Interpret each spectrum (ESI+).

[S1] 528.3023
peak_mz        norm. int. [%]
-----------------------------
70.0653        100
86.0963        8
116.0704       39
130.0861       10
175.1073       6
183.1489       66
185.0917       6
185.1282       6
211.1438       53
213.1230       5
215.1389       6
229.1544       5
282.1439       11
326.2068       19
Likely formula C24H41N5O8 ([M+H]+, ion C24H42N5O8+). Likely class: Polypeptides. Eluted at 2.5 min.

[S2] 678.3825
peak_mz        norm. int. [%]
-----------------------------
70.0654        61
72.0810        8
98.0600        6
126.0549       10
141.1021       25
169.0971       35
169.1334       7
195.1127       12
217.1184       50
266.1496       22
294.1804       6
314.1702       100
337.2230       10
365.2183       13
Likely formula C32H51N7O9 ([M+H]+, ion C32H52N7O9+). Likely class: Polypeptides. Eluted at 2.3 min.
Structure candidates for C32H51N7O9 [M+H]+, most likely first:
CC(N)C(=O)N1CCCC1C(=O)N1CCCC1C(=O)NC(C(=O)N1CCCC1C(=O)N1CCCC1C(=O)NC(C(=O)O)C(C)O)C(C)C (in silico) 0.17
other 0.83

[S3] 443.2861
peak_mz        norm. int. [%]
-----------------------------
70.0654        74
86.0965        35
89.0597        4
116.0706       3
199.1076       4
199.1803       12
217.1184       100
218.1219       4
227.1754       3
Likely formula C21H38N4O6 ([M+H]+, ion C21H39N4O6+). Likely class: Polypeptides. Eluted at 2.1 min.
Structure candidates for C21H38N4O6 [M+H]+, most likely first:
CCC(C)C(N)C(=O)NC(C(=O)N1CCCC1C(=O)NC(C(=O)O)C(C)O)C(C)CC (in silico) 0.05
CCC(C)C(NC(=O)C(N)CC(C)C)C(=O)N1CCCC1C(=O)NC(C(=O)O)C(C)O (in silico) 0.04
CCC(C)C(N)C(=O)NC(CC(C)C)C(=O)N1CCCC1C(=O)NC(C(=O)O)C(C)O (in silico) 0.03
other 0.88

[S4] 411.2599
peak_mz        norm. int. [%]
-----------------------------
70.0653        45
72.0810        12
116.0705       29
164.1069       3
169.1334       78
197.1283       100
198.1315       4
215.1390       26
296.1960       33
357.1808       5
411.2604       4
Likely formula C20H34N4O5 ([M+H]+, ion C20H35N4O5+). Likely class: Polypeptides. Eluted at 2.3 min.
Structure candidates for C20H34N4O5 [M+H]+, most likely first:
CC(C)C(N)C(=O)N1CCCC1C(=O)NC(C(=O)N1CCCC1C(=O)O)C(C)C (in silico) 0.21
Pro-Val-Val-Pro, CC(C)C(NC(=O)C1CCCN1)C(=O)NC(C(=O)N1CCCC1C(=O)O)C(C)C 0.04
other 0.75

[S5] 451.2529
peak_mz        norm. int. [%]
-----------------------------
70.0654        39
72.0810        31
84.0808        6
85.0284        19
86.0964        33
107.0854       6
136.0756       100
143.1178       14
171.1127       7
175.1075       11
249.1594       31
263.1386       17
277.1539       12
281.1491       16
Likely formula C22H34N4O6 ([M+H]+, ion C22H35N4O6+). Likely class: Polypeptides. Eluted at 2.5 min.
Structure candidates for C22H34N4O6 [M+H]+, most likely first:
CC(C)CC(NC(=O)C(N)Cc1ccc(O)cc1)C(=O)NCC(=O)NC(C(=O)O)C(C)C (in silico) 0.08
CCC(C)C(NC(=O)C(N)Cc1ccc(O)cc1)C(=O)NCC(=O)NC(C(=O)O)C(C)C (in silico) 0.04
other 0.88

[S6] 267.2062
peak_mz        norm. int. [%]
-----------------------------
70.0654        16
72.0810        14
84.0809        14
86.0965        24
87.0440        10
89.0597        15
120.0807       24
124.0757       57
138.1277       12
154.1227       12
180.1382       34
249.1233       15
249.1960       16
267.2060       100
Tentative composition C15H27N2O2+. Eluted at 2.1 min.

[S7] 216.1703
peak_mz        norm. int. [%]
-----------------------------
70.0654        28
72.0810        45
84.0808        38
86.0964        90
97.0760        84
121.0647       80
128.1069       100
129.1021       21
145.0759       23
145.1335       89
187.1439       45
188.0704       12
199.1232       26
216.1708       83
Composition C10H22N3O2+; not identified further. Likely class: Carboxylic acids and derivatives. Eluted at 2.0 min.

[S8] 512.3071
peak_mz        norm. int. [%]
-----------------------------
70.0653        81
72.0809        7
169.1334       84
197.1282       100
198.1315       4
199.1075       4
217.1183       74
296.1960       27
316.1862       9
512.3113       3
Likely formula C24H41N5O7 ([M+H]+, ion C24H42N5O7+). Eluted at 2.2 min.

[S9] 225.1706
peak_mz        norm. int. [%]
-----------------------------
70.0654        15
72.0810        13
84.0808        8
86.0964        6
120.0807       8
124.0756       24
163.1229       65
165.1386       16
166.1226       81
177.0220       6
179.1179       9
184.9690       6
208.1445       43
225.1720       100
Likely formula C11H20N4O ([M+H]+, ion C11H21N4O+). Eluted at 2.3 min.

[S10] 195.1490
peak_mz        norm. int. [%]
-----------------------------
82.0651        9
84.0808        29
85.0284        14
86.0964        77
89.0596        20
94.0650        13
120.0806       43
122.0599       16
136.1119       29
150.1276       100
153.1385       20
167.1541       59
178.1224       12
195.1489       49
Composition C11H19N2O+; not identified further. Eluted at 2.5 min.

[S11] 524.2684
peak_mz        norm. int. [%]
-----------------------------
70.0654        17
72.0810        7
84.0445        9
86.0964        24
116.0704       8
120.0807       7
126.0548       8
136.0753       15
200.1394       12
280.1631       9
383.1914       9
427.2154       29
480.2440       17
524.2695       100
Likely formula C22H39N5O8 ([M+Na]+, ion C22H39N5NaO8+). Eluted at 1.8 min.

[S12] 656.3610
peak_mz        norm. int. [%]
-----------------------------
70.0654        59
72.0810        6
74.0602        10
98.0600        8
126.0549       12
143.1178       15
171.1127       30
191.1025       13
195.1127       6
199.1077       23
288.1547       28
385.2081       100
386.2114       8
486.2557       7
Likely formula C29H49N7O10 ([M+H]+, ion C29H50N7O10+). Likely class: Polypeptides. Eluted at 1.9 min.
Structure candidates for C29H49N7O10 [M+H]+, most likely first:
CC(N)C(=O)NC(C(=O)NC(C(=O)N1CCCC1C(=O)N1CCCC1C(=O)NC(C(=O)NC(C)C(=O)O)C(C)O)C(C)O)C(C)C (in silico) 0.15
other 0.85

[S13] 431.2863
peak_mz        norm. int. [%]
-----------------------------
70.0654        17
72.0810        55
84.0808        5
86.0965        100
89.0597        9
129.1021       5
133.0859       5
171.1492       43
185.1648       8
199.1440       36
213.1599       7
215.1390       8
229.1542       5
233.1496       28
Likely formula C20H38N4O6 ([M+H]+, ion C20H39N4O6+). Eluted at 1.9 min.

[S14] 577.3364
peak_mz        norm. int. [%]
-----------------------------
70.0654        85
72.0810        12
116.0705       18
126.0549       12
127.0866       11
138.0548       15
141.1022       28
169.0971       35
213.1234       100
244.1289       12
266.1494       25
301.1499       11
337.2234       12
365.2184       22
Likely formula C28H44N6O7 ([M+H]+, ion C28H45N6O7+). Eluted at 2.0 min.
Structure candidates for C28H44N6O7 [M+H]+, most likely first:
CC(N)C(=O)N1CCCC1C(=O)N1CCCC1C(=O)NC(C(=O)N1CCCC1C(=O)N1CCCC1C(=O)O)C(C)C (in silico) 0.19
other 0.81

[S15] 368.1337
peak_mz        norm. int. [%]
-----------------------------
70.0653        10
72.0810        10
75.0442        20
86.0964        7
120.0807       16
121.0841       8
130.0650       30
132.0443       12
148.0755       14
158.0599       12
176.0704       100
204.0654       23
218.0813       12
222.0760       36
Composition C17H22NO8+; not identified further. Eluted at 1.8 min.

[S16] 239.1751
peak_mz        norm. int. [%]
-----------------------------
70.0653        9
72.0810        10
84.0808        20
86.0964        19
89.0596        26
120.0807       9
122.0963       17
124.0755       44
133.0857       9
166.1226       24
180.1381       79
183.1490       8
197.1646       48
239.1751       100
Composition C13H23N2O2+; not identified further. Eluted at 2.4 min.

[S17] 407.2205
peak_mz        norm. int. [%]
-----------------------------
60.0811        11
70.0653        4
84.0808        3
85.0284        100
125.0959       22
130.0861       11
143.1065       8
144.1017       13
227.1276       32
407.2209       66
Likely formula C18H34N2O6S ([M+H]+, ion C18H35N2O6S+). Eluted at 2.5 min.
Structure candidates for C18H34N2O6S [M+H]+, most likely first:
CCCCCC(CC(=O)OC(CC(=O)[O-])C[N+](C)(C)C)SCC(N)C(=O)O (in silico) 0.19
other 0.81

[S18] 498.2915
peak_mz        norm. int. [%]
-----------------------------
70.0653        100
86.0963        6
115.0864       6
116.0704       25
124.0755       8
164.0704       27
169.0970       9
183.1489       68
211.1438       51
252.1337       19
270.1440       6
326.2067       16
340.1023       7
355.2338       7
Likely formula C23H39N5O7 ([M+H]+, ion C23H40N5O7+). Likely class: Polypeptides. Eluted at 2.5 min.

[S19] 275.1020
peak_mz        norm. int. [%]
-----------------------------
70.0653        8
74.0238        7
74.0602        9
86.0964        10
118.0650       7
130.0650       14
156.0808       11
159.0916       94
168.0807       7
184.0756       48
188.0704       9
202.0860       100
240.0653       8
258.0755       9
Ion C14H15N2O4+; neutral C14H14N2O4, RDBE 9; structure open. Eluted at 2.2 min.

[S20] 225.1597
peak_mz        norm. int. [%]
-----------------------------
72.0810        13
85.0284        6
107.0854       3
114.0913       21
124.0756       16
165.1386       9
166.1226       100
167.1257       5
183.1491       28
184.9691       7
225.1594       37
Composition C12H21N2O2+; not identified further. Eluted at 1.8 min.

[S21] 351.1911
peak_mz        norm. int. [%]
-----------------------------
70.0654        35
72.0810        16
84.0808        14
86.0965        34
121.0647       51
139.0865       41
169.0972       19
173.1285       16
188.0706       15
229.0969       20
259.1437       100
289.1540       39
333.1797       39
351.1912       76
Tentative composition C18H27N2O5+. Eluted at 1.7 min.

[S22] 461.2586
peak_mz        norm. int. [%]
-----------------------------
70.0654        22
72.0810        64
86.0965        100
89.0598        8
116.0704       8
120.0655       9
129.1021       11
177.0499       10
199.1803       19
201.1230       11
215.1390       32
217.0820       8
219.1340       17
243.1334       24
Likely formula C20H36N4O8 ([M+H]+, ion C20H37N4O8+). Eluted at 1.7 min.

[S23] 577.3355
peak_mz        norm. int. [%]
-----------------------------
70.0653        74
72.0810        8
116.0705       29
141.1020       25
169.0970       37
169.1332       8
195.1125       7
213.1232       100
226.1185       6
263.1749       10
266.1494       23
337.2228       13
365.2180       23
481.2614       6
Likely formula C28H44N6O7 ([M+H]+, ion C28H45N6O7+). Likely class: Polypeptides. Eluted at 2.5 min.
Structure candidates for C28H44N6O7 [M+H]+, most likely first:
CC(N)C(=O)N1CCCC1C(=O)N1CCCC1C(=O)NC(C(=O)N1CCCC1C(=O)N1CCCC1C(=O)O)C(C)C (in silico) 0.19
other 0.81

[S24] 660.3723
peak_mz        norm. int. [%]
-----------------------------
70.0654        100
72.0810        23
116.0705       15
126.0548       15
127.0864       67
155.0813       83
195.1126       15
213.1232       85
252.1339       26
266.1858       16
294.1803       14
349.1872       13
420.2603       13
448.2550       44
Likely formula C32H49N7O8 ([M+H]+, ion C32H50N7O8+). Eluted at 2.3 min.
Structure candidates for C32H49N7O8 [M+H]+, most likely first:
CC(C)C(NC(=O)C1CCCN1C(=O)C1CCCN1C(=O)C1CCCN1C(=O)CN)C(=O)N1CCCC1C(=O)N1CCCC1C(=O)O (in silico) 0.17
other 0.83

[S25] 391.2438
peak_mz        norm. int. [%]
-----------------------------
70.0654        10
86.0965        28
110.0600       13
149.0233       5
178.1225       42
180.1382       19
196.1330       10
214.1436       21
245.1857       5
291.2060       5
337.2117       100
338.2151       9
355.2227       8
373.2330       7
Likely formula C18H34N2O7 ([M+H]+, ion C18H35N2O7+). Likely class: Carboxylic acids and derivatives. Eluted at 2.3 min.

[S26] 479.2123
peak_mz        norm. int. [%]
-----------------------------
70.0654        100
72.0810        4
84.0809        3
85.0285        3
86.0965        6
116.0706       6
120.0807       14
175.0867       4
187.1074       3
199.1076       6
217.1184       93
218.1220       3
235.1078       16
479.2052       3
Composition C22H31N4O8+; not identified further. Eluted at 2.1 min.

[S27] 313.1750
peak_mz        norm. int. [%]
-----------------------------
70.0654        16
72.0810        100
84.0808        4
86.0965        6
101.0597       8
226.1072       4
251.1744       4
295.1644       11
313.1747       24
Likely formula C15H24N2O5 ([M+H]+, ion C15H25N2O5+). Eluted at 1.9 min.

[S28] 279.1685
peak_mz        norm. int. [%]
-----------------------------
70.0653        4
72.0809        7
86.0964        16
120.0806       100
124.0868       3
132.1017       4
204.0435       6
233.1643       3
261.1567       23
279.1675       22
Tentative: H-Phe-Leu-OH (C15H22N2O3, [M+H]+), CC(C)CC(NC(=O)C(N)Cc1ccccc1)C(=O)O, or a close isomer. Could also be Phenylalanylisoleucine (CCC(C)C(NC(=O)C(N)Cc1ccccc1)C(=O)O). Compound class: Carboxylic acids and derivatives. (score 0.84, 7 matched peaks). Eluted at 2.4 min.

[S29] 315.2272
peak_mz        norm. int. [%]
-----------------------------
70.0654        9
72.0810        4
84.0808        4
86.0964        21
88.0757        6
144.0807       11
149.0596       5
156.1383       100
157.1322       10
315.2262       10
Likely formula C16H30N2O4 ([M+H]+, ion C16H31N2O4+). Likely class: Carboxylic acids and derivatives. Eluted at 2.7 min.

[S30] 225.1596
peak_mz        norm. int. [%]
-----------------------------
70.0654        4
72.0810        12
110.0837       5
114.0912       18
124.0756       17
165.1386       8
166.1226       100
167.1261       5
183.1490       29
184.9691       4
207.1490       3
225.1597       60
Likely formula C12H20N2O2 ([M+H]+, ion C12H21N2O2+). Eluted at 2.5 min.

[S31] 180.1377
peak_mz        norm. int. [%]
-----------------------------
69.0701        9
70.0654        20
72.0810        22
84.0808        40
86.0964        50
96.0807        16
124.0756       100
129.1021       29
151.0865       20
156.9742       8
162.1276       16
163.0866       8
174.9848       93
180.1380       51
Composition C11H18NO+; not identified further. Eluted at 2.1 min.

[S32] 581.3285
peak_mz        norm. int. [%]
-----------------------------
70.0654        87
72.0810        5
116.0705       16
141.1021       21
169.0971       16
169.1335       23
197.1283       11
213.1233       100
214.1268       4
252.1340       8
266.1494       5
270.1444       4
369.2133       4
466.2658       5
Likely formula C27H44N6O8 ([M+H]+, ion C27H45N6O8+). Likely class: Polypeptides. Eluted at 2.2 min.

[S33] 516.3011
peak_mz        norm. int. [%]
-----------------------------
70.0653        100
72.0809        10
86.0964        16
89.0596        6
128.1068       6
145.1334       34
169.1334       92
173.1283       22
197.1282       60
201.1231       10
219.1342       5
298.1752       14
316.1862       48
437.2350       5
Likely formula C23H41N5O8 ([M+H]+, ion C23H42N5O8+). Eluted at 2.4 min.

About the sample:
Species: Homo sapiens
Acquired on: Q Exactive
Study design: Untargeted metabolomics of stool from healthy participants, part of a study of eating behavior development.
Clinical group: healthy
Extract: ethanol-water (9:1)
Method: C18 RP-UHPLC, Q Exactive, positive mode
Material: stool
Project: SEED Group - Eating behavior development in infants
